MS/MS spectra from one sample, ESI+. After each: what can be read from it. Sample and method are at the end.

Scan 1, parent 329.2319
67.055;0.45 "C5H7+"
69.070;0.34 "C5H9+"
71.086;0.31 "C5H11+"
79.054;0.28 "C6H7+"
81.070;0.74 "C6H9+"
83.086;0.40 "C6H11+"
85.065;0.24 "C5H9O+"
93.070;0.49 "C7H9+"
95.086;1.00 "C7H11+"
97.101;0.36 "C7H13+"
99.080;0.33 "C6H11O+"
105.070;0.23 "C8H9+"
107.086;0.34 "C8H11+"
109.101;0.41 "C8H13+"
119.086;0.28 "C9H11+"
121.101;0.50
123.080;0.73 "C8H11O+"
125.096;0.47 "C8H13O+"
133.101;0.27
139.112;0.53 "C9H15O+"
141.091;0.34 "C8H13O2+"
156.175;0.30
157.122;0.42 "C9H17O2+"
193.122;0.43
211.133;0.70 "C12H19O3+"
275.200;0.53 "C18H27O2+ (loss of 3 H2O)"
283.096;0.24
293.211;0.93 "C18H29O3+ (loss of 2 H2O)"
Interpretation: Likely formula C18H32O5 ([M+H]+, ion C18H33O5+). (p = 0.81). It comes off at 248 s.

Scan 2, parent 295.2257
55.055;0.20 "C4H7+"
67.055;0.53 "C5H7+"
69.070;0.23 "C5H9+"
79.054;0.32 "C6H7+"
81.070;0.78 "C6H9+"
83.086;0.33 "C6H11+"
91.054;0.23 "C7H7+"
93.070;0.60 "C7H9+"
95.086;0.73 "C7H11+"
97.101;0.30 "C7H13+"
105.070;0.24 "C8H9+"
107.086;0.49 "C8H11+"
109.101;0.50 "C8H13+"
119.086;0.36 "C9H11+"
121.101;0.68
125.096;0.24 "C8H13O+"
133.101;0.40
135.117;0.63
137.096;0.30 "C9H13O+"
145.101;0.20 "C11H13+"
147.117;0.25 "C11H15+"
149.133;0.31 "C11H17+"
151.112;0.29 "C10H15O+"
161.133;0.21 "C12H17+"
241.195;0.19 "C18H25+ (loss of 3 H2O)"
259.205;0.30 "C18H27O+ (loss of 2 H2O)"
277.216;1.00 "C18H29O2+ (loss of H2O)"
295.226;0.35 "C18H31O3+ (precursor)"
Interpretation: Composition C18H31O3+; not identified further. (p = 1.00). It comes off at 262 s.

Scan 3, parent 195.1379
55.055;0.12 "C4H7+"
67.055;0.57 "C5H7+"
69.070;0.17 "C5H9+"
79.054;0.29 "C6H7+"
81.034;0.12 "C5H5O+"
81.070;1.00 "C6H9+"
83.049;0.11 "C5H7O+"
83.086;0.16 "C6H11+"
91.054;0.27 "C7H7+"
93.070;0.69 "C7H9+"
95.086;0.38 "C7H11+"
97.065;0.15 "C6H9O+ (loss of C6H10O)"
105.070;0.13 "C8H9+ (loss of C4H10O2)"
107.086;0.42 "C8H11+ (loss of C4H8O2)"
111.081;0.11 "C7H11O+ (loss of C5H8O)"
113.964;0.09
117.070;0.16 "C9H9+ (loss of C3H10O2)"
121.065;0.11 "C8H9O+ (loss of C4H10O)"
121.101;0.18
131.086;0.20 "C10H11+ (loss of C2H8O2)"
133.101;0.32
135.081;0.10 "C9H11O+ (loss of C3H8O)"
135.117;0.49
149.133;0.36 "C11H17+ (loss of CH2O2)"
159.117;0.25 "C12H15+ (loss of 2 H2O)"
177.128;0.22 "C12H17O+ (loss of H2O)"
180.078;0.11
195.138;0.28 "C12H19O2+ (precursor)"
Interpretation: Composition C12H19O2+; not identified further. (p = 1.00). It comes off at 253 s.

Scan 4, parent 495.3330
67.055;0.32 "C5H7+"
69.070;0.31 "C5H9+"
79.054;0.20 "C6H7+"
81.070;1.00 "C6H9+"
83.086;0.21 "C6H11+"
85.065;0.43 "C5H9O+"
93.070;0.37 "C7H9+"
95.086;0.60 "C7H11+"
97.065;0.23
99.081;0.75 "C6H11O+"
105.070;0.26 "C8H9+"
107.086;0.36 "C8H11+"
109.101;0.27 "C8H13+"
111.081;0.22 "C7H11O+"
119.086;0.31 "C9H11+"
121.101;0.32
131.086;0.31 "C10H11+"
133.101;0.34
135.081;0.22 "C9H11O+"
135.117;0.19
145.101;0.29 "C11H13+"
147.117;0.21
149.096;0.32 "C10H13O+"
159.117;0.30 "C12H15+"
161.133;0.27
183.117;0.20
185.133;0.22
221.153;0.20
Interpretation: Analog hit: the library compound | CC(CC(O)C(C)(O)C1CCC2(O)C3=CC(=O)C4CC(O)C(O)CC4(C)C3CCC12C)C(C)(O)CO | [M+H]+ | delta -15.9949 | -O. Formula C28H46O7, [M+H]+. The link is tentative. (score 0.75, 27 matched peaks). It comes off at 252 s.

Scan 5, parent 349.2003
67.055;0.10 "C5H7+"
81.070;0.13 "C6H9+"
93.070;0.11 "C7H9+"
95.086;0.12 "C7H11+"
105.070;0.10 "C8H9+"
107.086;0.11 "C8H11+"
109.101;0.20 "C8H13+"
119.086;0.08 "C9H11+"
121.101;0.07
131.086;0.13 "C10H11+"
133.101;0.08
145.101;0.14 "C11H13+"
147.117;0.09 "C11H15+"
155.107;0.13 "C9H15O2+"
159.117;0.14 "C12H15+"
173.117;0.31 "C9H17O3+"
187.148;0.54 "C14H19+"
197.133;0.10 "C15H17+"
215.143;0.18 "C15H19O+"
233.154;0.25 "C15H21O2+"
257.190;0.07 "C18H25O+ (loss of C2H4O4)"
267.174;0.11 "C19H23O+ (loss of CH6O4)"
277.217;0.07 "C18H29O2+ (loss of C2O3)"
285.185;0.48 "C19H25O2+ (loss of CH2O2 + H2O)"
303.195;0.23 "C19H27O3+ (loss of CH2O2)"
313.179;0.11 "C20H25O3+ (loss of 2 H2O)"
331.190;0.13 "C20H27O4+ (loss of H2O)"
349.200;1.00 "C20H29O5+ (precursor)"
Interpretation: Likely formula C20H28O5 ([M+H]+, ion C20H29O5+). (p = 0.94). It comes off at 256 s.

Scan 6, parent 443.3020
67.055;0.43 "C5H7+"
69.070;0.41 "C5H9+"
81.070;0.93 "C6H9+"
83.086;0.42 "C6H11+"
85.065;0.32 "C5H9O+"
93.070;0.51 "C7H9+"
95.086;1.00 "C7H11+"
97.065;0.30 "C6H9O+"
97.101;0.35 "C7H13+"
99.081;0.49 "C6H11O+"
105.070;0.35 "C8H9+"
107.086;0.66 "C8H11+"
109.101;0.56 "C8H13+"
119.086;0.42 "C9H11+"
121.101;0.51
125.096;0.38 "C8H13O+"
131.086;0.32 "C10H11+"
133.101;0.54
135.117;0.52
145.101;0.39 "C11H13+"
147.117;0.43 "C11H15+"
149.096;0.43
159.117;0.39 "C12H15+"
173.133;0.36 "C13H17+"
191.143;0.33
371.259;0.31
389.270;0.30 "C24H37O4+ (loss of 3 H2O)"
407.280;0.32 "C24H39O5+ (loss of 2 H2O)"
Interpretation: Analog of FA 18:2;O; mass difference +146.0579, +C6H10O4. Formula C24H42O7, [M+H]+. The scaffold is a hypothesis. It comes off at 264 s.

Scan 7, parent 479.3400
67.055;0.42 "C5H7+"
69.070;0.78 "C5H9+"
79.054;0.35 "C6H7+"
81.070;1.00 "C6H9+"
85.065;0.50 "C5H9O+"
93.070;0.64 "C7H9+"
95.086;0.74 "C7H11+"
99.081;0.56 "C6H11O+"
105.070;0.55 "C8H9+"
107.086;0.53 "C8H11+"
109.101;0.50 "C8H13+"
119.086;0.58 "C9H11+"
121.101;0.42
131.086;0.40 "C10H11+"
133.101;0.88
135.117;0.28
139.112;0.44 "C9H15O+"
145.101;0.44 "C11H13+"
147.117;0.39 "C11H15+"
149.096;0.31 "C10H13O+"
157.101;0.33 "C12H13+"
159.117;0.37 "C12H15+"
161.133;0.40 "C12H17+"
175.112;0.45 "C12H15O+"
185.132;0.45 "C14H17+"
203.143;0.35 "C14H19O+"
221.153;0.42 "C14H21O2+"
447.347;0.29
Interpretation: Composition C28H47O6+; not identified further. Class: Prenol lipids. (p = 1.00). It comes off at 260 s.
Candidates for C28H46O6 [M+H]+, with the chance of each: 5% CCC(O)C(C)C1OC1CC(C)(O)C=CC=C(C)C1OC(=O)CC(O)CCC(C)CC=CC1C; 4% CCC(OC)C(C)C1OC1C(O)C(C)C=CC=C(C)C1OC(=O)CC(O)CCCCC=CC1C; 3% C=CCOC(=O)CC1CCC(C)C(C(C)=CC=CC(C)CC2(C)OC2C(C)C(OC)C(C)O)O1; 3% CCC(O)C(C)C1OC1CC(C)C=CC=C(C)C1OC(=O)CC(O)CCC(C)C(O)C=CC1C (in silico); 85% not listed

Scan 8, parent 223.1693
67.055;0.58 "C5H7+"
69.070;0.09 "C5H9+"
79.054;0.21 "C6H7+"
81.070;0.83 "C6H9+"
83.086;0.10 "C6H11+"
91.054;0.09 "C7H7+"
93.070;0.48 "C7H9+"
95.086;1.00 "C7H11+"
105.070;0.12 "C8H9+"
107.086;0.49 "C8H11+"
109.101;0.70 "C8H13+"
119.086;0.13 "C9H11+"
121.065;0.10 "C8H9O+"
121.101;0.53
123.080;0.10 "C8H11O+"
123.117;0.16 "C9H15+"
131.086;0.24
135.081;0.17 "C9H11O+ (loss of C5H12O)"
135.117;0.14
145.101;0.25 "C11H13+ (loss of C3H10O2)"
147.117;0.14 "C11H15+ (loss of C3H8O2)"
149.096;0.25 "C10H13O+ (loss of C4H10O)"
161.133;0.13 "C12H17+ (loss of C2H6O2)"
163.112;0.13 "C11H15O+ (loss of C3H8O)"
163.148;0.57 "C12H19+ (loss of C2H4O2)"
187.148;0.53 "C14H19+ (loss of 2 H2O)"
205.159;0.36 "C14H21O+ (loss of H2O)"
223.169;0.34 "C14H23O2+ (precursor)"
Interpretation: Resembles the [M+H-H2O]+ spectrum of 5-hydroxyculmorin (CC1(C)C(O)CCC2(C)C3C(O)CC2(C)C(O)C31, m/z 237.1849); the precursor differs by -CH2. Ion formula C14H23O2+. The formula is firmer than the structure. It comes off at 246 s.

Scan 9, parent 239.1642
67.055;0.44 "C5H7+"
69.070;0.31 "C5H9+"
79.054;0.37 "C6H7+"
81.070;0.67 "C6H9+"
83.086;0.21 "C6H11+"
85.065;0.27
91.054;0.34 "C7H7+"
93.070;0.51 "C7H9+"
95.049;0.19 "C6H7O+"
95.086;0.59 "C7H11+"
97.065;0.31 "C6H9O+"
105.070;0.32 "C8H9+"
107.086;0.32 "C8H11+"
109.101;0.28 "C8H13+"
119.086;1.00 "C9H11+"
121.101;0.34
123.080;0.41 "C8H11O+"
131.086;0.21 "C10H11+"
133.101;0.29
137.096;0.36 "C9H13O+"
143.086;0.24
159.117;0.24 "C12H15+ (loss of C2H8O3)"
161.133;0.42 "C12H17+ (loss of C2H6O3)"
175.148;0.56 "C13H19+ (loss of CH2O2 + H2O)"
185.133;0.77 "C14H17+ (loss of 3 H2O)"
203.143;0.46 "C14H19O+ (loss of 2 H2O)"
207.115;0.18
221.154;0.50 "C14H21O2+ (loss of H2O)"
Interpretation: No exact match. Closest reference: FA 18:2;O3 ([M+H-2H2O]+ 293.2111), shifted by -54.0470 (-C4H6). Ion formula C14H23O3+. The link is tentative. It comes off at 251 s.

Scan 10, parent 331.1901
67.055;0.06 "C5H7+"
71.086;0.05 "C5H11+"
81.070;0.14 "C6H9+"
83.086;0.05 "C6H11+"
93.070;0.06 "C7H9+"
95.086;0.12 "C7H11+"
97.065;0.05 "C6H9O+"
107.086;0.07 "C8H11+"
109.101;0.05 "C8H13+"
119.086;0.06 "C9H11+"
121.101;0.06
125.060;0.06 "C7H9O2+"
133.101;0.06
145.065;0.06 "C10H9O+"
147.081;0.07 "C10H11O+"
161.133;0.04 "C12H17+"
163.076;0.05 "C10H11O2+"
183.117;0.04 "C14H15+"
187.112;0.94 "C13H15O+"
188.115;0.05
203.107;0.07 "C13H15O2+"
225.128;0.20 "C16H17O+"
225.163;0.06 "C17H21+"
267.174;0.38 "C19H23O+ (loss of CH2O2 + H2O)"
277.216;0.07
285.184;0.12 "C19H25O2+ (loss of CH2O2)"
313.180;0.07 "C20H25O3+ (loss of H2O)"
331.190;1.00 "C20H27O4+ (precursor)"
Interpretation: Composition C20H27O4+; not identified further. (p = 1.00). It comes off at 251 s.

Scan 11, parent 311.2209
55.055;0.35 "C4H7+"
57.070;0.30 "C4H9+"
67.055;0.63 "C5H7+"
69.070;0.30 "C5H9+"
71.086;0.51 "C5H11+"
79.054;0.33 "C6H7+"
81.070;0.69 "C6H9+"
83.086;0.65 "C6H11+"
85.065;0.33 "C5H9O+"
93.070;0.58 "C7H9+"
95.086;0.69 "C7H11+"
97.101;0.76 "C7H13+"
99.080;0.42 "C6H11O+"
107.086;0.55 "C8H11+"
109.101;0.56 "C8H13+"
111.080;0.45 "C7H11O+"
119.086;0.29 "C9H11+"
121.101;0.38
123.081;0.29 "C8H11O+"
125.096;0.89 "C8H13O+"
133.101;0.41
135.117;0.27
139.075;0.27 "C8H11O2+"
139.112;0.37 "C9H15O+"
151.112;0.34 "C10H15O+"
189.112;0.52 "C9H17O4+"
275.200;1.00 "C18H27O2+ (loss of 2 H2O)"
293.210;0.94 "C18H29O3+ (loss of H2O)"
Interpretation: Composition C18H31O4+; not identified further. Class: Fatty Acyls. (p = 1.00). It comes off at 250 s.

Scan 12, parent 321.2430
55.055;0.42 "C4H7+"
67.055;0.29 "C5H7+"
69.070;0.29 "C5H9+"
71.086;0.31 "C5H11+"
81.070;0.40 "C6H9+"
83.086;0.46 "C6H11+"
93.070;0.37 "C7H9+"
95.086;0.40 "C7H11+"
99.081;0.31 "C6H11O+"
101.060;0.27 "C5H9O2+"
105.070;0.28 "C8H9+"
107.086;0.30 "C8H11+"
119.086;0.32 "C9H11+"
121.101;0.32
131.086;0.34 "C10H11+"
133.101;0.50
135.080;0.40 "C9H11O+"
145.101;0.42 "C11H13+"
147.117;0.28 "C11H15+"
161.096;0.29 "C11H13O+"
171.117;0.51 "C13H15+"
173.133;0.26 "C13H17+"
189.128;0.59 "C13H17O+"
220.206;0.93
257.190;1.00 "C18H25O+ (loss of C2H8O2)"
285.221;0.34 "C20H29O+ (loss of 2 H2O)"
303.195;0.43
303.232;0.43 "C20H31O2+ (loss of H2O)"
Interpretation: Composition C20H33O3+; not identified further. (p = 1.00). It comes off at 250 s.

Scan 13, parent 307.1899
67.055;0.10 "C5H7+"
69.070;0.18 "C5H9+"
79.054;0.10 "C6H7+"
81.070;0.17 "C6H9+"
93.070;0.15 "C7H9+"
95.086;0.15 "C7H11+"
105.070;0.09 "C8H9+"
107.049;0.11 "C7H7O+"
107.086;0.13 "C8H11+"
109.101;0.10 "C8H13+"
119.086;0.12 "C9H11+"
121.101;0.13
133.101;0.11
135.044;0.11 "C8H7O2+"
135.080;0.09 "C9H11O+"
145.101;0.14 "C11H13+"
161.096;0.10 "C11H13O+"
163.112;0.21 "C11H15O+"
181.106;0.13
182.118;0.10
191.107;0.30 "C12H15O2+"
193.122;1.00 "C12H17O2+"
205.122;0.18 "C13H17O2+"
243.174;0.14 "C17H23O+ (loss of CH2O2 + H2O)"
261.185;0.19 "C17H25O2+ (loss of CH2O2)"
271.169;0.16 "C18H23O2+ (loss of 2 H2O)"
289.180;0.42 "C18H25O3+ (loss of H2O)"
307.188;0.65 "C18H27O4+ (precursor)"
Interpretation: Composition C18H27O4+; not identified further. (p = 0.97). It comes off at 248 s.

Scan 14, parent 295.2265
55.055;0.25 "C4H7+"
57.070;0.25 "C4H9+"
67.055;0.57 "C5H7+"
69.070;0.39 "C5H9+"
71.086;0.44 "C5H11+"
79.054;0.40 "C6H7+"
81.070;0.73 "C6H9+"
83.086;0.40 "C6H11+"
91.054;0.26 "C7H7+"
93.070;0.61 "C7H9+"
95.086;0.65 "C7H11+"
97.101;0.31 "C7H13+"
99.081;0.30 "C6H11O+"
105.070;0.28 "C8H9+"
107.086;0.55 "C8H11+"
109.101;0.40 "C8H13+"
119.086;0.45 "C9H11+"
121.101;0.44
123.080;0.28 "C8H11O+"
125.096;0.28 "C8H13O+"
133.101;0.38
135.117;0.35
147.117;0.31 "C11H15+"
151.112;0.36 "C10H15O+"
259.169;0.28
277.180;0.27
277.215;1.00 "C18H29O2+ (loss of H2O)"
295.226;0.64 "C18H31O3+ (precursor)"
Interpretation: Composition C18H31O3+; not identified further. (p = 1.00). It comes off at 251 s.

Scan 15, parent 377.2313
55.055;0.04 "C4H7+"
67.055;0.07 "C5H7+"
69.070;0.06 "C5H9+"
79.054;0.05 "C6H7+"
81.070;0.16 "C6H9+"
83.086;0.08 "C6H11+"
85.065;0.07 "C5H9O+"
93.070;0.08 "C7H9+"
95.086;0.19 "C7H11+"
99.081;0.05 "C6H11O+"
107.085;0.09 "C8H11+"
109.101;0.09 "C8H13+"
111.080;0.05 "C7H11O+"
119.085;0.06 "C9H11+"
121.101;0.09
125.096;0.06 "C8H13O+"
133.101;0.07
135.117;0.06
141.091;0.07 "C8H13O2+"
147.117;0.07 "C11H15+"
183.138;0.06 "C11H19O2+"
201.148;0.09 "C11H21O3+"
223.169;0.07 "C14H23O2+"
227.126;0.04 "C12H19O4+"
305.249;0.04 "C20H33O2+ (loss of C2O3)"
341.199;0.05
360.218;0.05
377.231;1.00 "C22H33O5+ (precursor)"
Interpretation: Composition C22H33O5+; not identified further. (p = 1.00). It comes off at 258 s.

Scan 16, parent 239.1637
67.055;0.50 "C5H7+"
69.070;0.55 "C5H9+"
79.054;0.40 "C6H7+"
81.070;0.72 "C6H9+"
91.054;0.34 "C7H7+"
93.070;0.55 "C7H9+"
95.049;0.37 "C6H7O+"
95.086;0.85 "C7H11+"
97.065;0.37 "C6H9O+"
105.070;0.43 "C8H9+"
107.086;0.47 "C8H11+"
109.065;0.44 "C7H9O+"
109.101;0.45 "C8H13+"
119.086;0.80 "C9H11+"
121.101;0.37
123.080;0.57 "C8H11O+"
133.101;0.41
137.096;0.38 "C9H13O+"
145.101;0.29 "C11H13+ (loss of C3H10O3)"
147.117;0.32 "C11H15+ (loss of C3H8O3)"
149.096;0.40 "C10H13O+ (loss of C4H10O2)"
161.133;0.64 "C12H17+ (loss of C2H6O3)"
175.148;0.48 "C13H19+ (loss of CH2O2 + H2O)"
185.133;0.63 "C14H17+ (loss of 3 H2O)"
193.159;0.29 "C13H21O+ (loss of CH2O2)"
203.143;0.64 "C14H19O+ (loss of 2 H2O)"
221.154;1.00 "C14H21O2+ (loss of H2O)"
239.161;0.28
Interpretation: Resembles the [M+H-2H2O]+ spectrum of FA 18:2;O3 (m/z 293.2111); the precursor differs by -C4H6. That gives C14H23O3+. Treat the relationship as a lead only. It comes off at 262 s.

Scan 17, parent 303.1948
81.070;0.09 "C6H9+"
85.065;0.16 "C5H9O+"
95.086;0.09 "C7H11+"
107.086;0.06 "C8H11+"
133.101;0.07
137.060;0.12 "C8H9O2+"
171.080;0.07 "C12H11O+"
173.096;0.06 "C12H13O+"
175.075;0.48 "C11H11O2+"
175.111;0.07 "C12H15O+"
180.102;0.12
183.117;0.06 "C14H15+"
187.075;0.10 "C12H11O2+"
187.112;0.08 "C13H15O+"
197.096;0.07
197.133;0.18 "C15H17+"
199.112;1.00 "C14H15O+"
200.115;0.07
213.127;0.26 "C15H17O+ (loss of C4H10O2)"
225.128;0.55 "C16H17O+ (loss of C3H10O2)"
239.143;0.21 "C17H19O+ (loss of C2H8O2)"
243.138;0.14 "C16H19O2+ (loss of C3H8O)"
255.175;0.09 "C18H23O+ (loss of CH4O2)"
257.154;0.29 "C17H21O2+ (loss of C2H6O)"
267.174;0.22 "C19H23O+ (loss of 2 H2O)"
285.148;0.13
285.185;0.22 "C19H25O2+ (loss of H2O)"
303.195;0.25 "C19H27O3+ (precursor)"
Interpretation: Composition C19H27O3+; not identified further. (p = 1.00). It comes off at 243 s.

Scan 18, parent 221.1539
67.055;0.17 "C5H7+"
69.070;0.14 "C5H9+"
79.054;0.22 "C6H7+"
81.070;0.45 "C6H9+"
85.065;0.19 "C5H9O+"
91.054;0.21 "C7H7+"
93.070;0.36 "C7H9+"
95.086;0.70 "C7H11+"
105.070;0.42 "C8H9+"
107.086;0.41 "C8H11+"
109.101;0.73 "C8H13+"
119.086;0.67 "C9H11+"
121.101;0.35
123.080;0.14 "C8H11O+ (loss of C6H10O)"
133.101;0.38
137.096;0.13 "C9H13O+ (loss of C5H8O)"
145.101;0.15 "C11H13+ (loss of C3H8O2)"
147.081;0.13 "C10H11O+ (loss of C4H10O)"
147.117;0.36 "C11H15+ (loss of C3H6O2)"
149.096;0.21 "C10H13O+ (loss of C4H8O)"
159.117;0.16 "C12H15+ (loss of C2H6O2)"
161.133;1.00 "C12H17+ (loss of C2H4O2)"
163.148;0.22 "C12H19+ (loss of C2H2O2)"
175.148;0.24 "C13H19+ (loss of CH2O2)"
185.133;0.40 "C14H17+ (loss of 2 H2O)"
203.143;0.49 "C14H19O+ (loss of H2O)"
203.180;0.35
221.154;0.70 "C14H21O2+ (precursor)"
Interpretation: Composition C14H21O2+; not identified further. (p = 1.00). It comes off at 261 s.

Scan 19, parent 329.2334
57.070;0.21 "C4H9+"
67.055;0.41 "C5H7+"
69.070;0.33 "C5H9+"
79.054;0.25 "C6H7+"
81.070;0.65 "C6H9+"
83.086;0.27 "C6H11+"
85.065;0.23 "C5H9O+"
93.070;0.45 "C7H9+"
95.086;0.75 "C7H11+"
97.065;0.22 "C6H9O+"
99.081;0.30 "C6H11O+"
107.086;0.40 "C8H11+"
109.101;0.48 "C8H13+"
111.080;0.24 "C7H11O+"
119.086;0.31 "C9H11+"
121.101;0.42
123.080;0.22 "C8H11O+"
125.096;0.76 "C8H13O+"
131.086;0.20 "C10H11+"
133.101;0.29
135.117;0.29
137.096;0.22 "C9H13O+"
139.112;0.30 "C9H15O+"
151.112;0.23 "C10H15O+"
155.107;0.22 "C9H15O2+"
275.200;0.88 "C18H27O2+ (loss of 3 H2O)"
293.211;1.00 "C18H29O3+ (loss of 2 H2O)"
311.223;0.23 "C18H31O4+ (loss of H2O)"
Interpretation: Composition C18H33O5+; not identified further. (p = 1.00). It comes off at 263 s.

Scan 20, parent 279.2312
55.055;0.11 "C4H7+"
57.070;0.30 "C4H9+"
67.055;0.75 "C5H7+"
69.070;0.20 "C5H9+"
79.054;0.14 "C6H7+"
81.070;1.00 "C6H9+"
83.086;0.15 "C6H11+"
93.070;0.26 "C7H9+"
95.086;0.99 "C7H11+"
97.101;0.12 "C7H13+"
105.070;0.09 "C8H9+"
107.086;0.20 "C8H11+"
109.101;0.69 "C8H13+"
119.086;0.11 "C9H11+"
121.101;0.24
123.117;0.34 "C9H15+"
127.112;0.12 "C8H15O+"
133.101;0.12
135.117;0.24
137.133;0.15 "C10H17+"
147.117;0.10 "C11H15+"
149.133;0.11 "C11H17+"
153.091;0.08 "C9H13O2+"
161.133;0.10 "C12H17+"
173.132;0.11
243.211;0.11 "C18H27+ (loss of 2 H2O)"
261.221;0.13 "C18H29O+ (loss of H2O)"
279.231;0.49 "C18H31O2+ (precursor)"
Interpretation: Composition C18H31O2+; not identified further. Class: Fatty Acyls. (p = 1.00). It comes off at 259 s.

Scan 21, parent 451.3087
67.055;0.24 "C5H7+"
69.070;0.17 "C5H9+"
79.054;0.19 "C6H7+"
81.070;0.53 "C6H9+"
83.086;0.14 "C6H11+"
85.065;0.21 "C5H9O+"
93.070;0.33 "C7H9+"
95.086;0.38 "C7H11+"
99.081;0.26 "C6H11O+"
105.070;0.19 "C8H9+"
107.086;0.24 "C8H11+"
109.065;0.14 "C7H9O+"
109.101;0.49 "C8H13+"
119.086;0.23 "C9H11+"
121.101;0.16
131.086;0.15 "C10H11+"
133.101;0.34
135.117;0.32
137.060;1.00 "C8H9O2+"
145.101;0.20 "C11H13+"
147.117;0.18 "C11H15+"
159.117;0.18 "C12H15+"
161.133;0.14 "C12H17+"
175.112;0.14 "C12H15O+"
177.127;0.13 "C12H17O+"
185.133;0.14 "C14H17+"
221.154;0.13 "C14H21O2+"
432.313;0.15
Interpretation: Composition C26H43O6+; not identified further. (p = 0.95). It comes off at 252 s.

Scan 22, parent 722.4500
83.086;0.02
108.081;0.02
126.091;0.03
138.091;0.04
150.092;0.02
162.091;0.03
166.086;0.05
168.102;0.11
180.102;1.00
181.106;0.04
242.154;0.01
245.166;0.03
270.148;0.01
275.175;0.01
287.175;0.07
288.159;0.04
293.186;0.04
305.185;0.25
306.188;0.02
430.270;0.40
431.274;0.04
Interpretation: Unassigned. It comes off at 260 s.

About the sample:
Source: Homo sapiens
Instrument: Q Exactive
Preparation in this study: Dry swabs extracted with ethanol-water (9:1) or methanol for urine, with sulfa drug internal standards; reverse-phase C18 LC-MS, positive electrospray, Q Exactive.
This injection: method: C18 positive ESI, Q Exactive; material: feces; extract: ethanol-water (9:1); clinical group: healthy
Title: Amerindians UrbanizationGradient
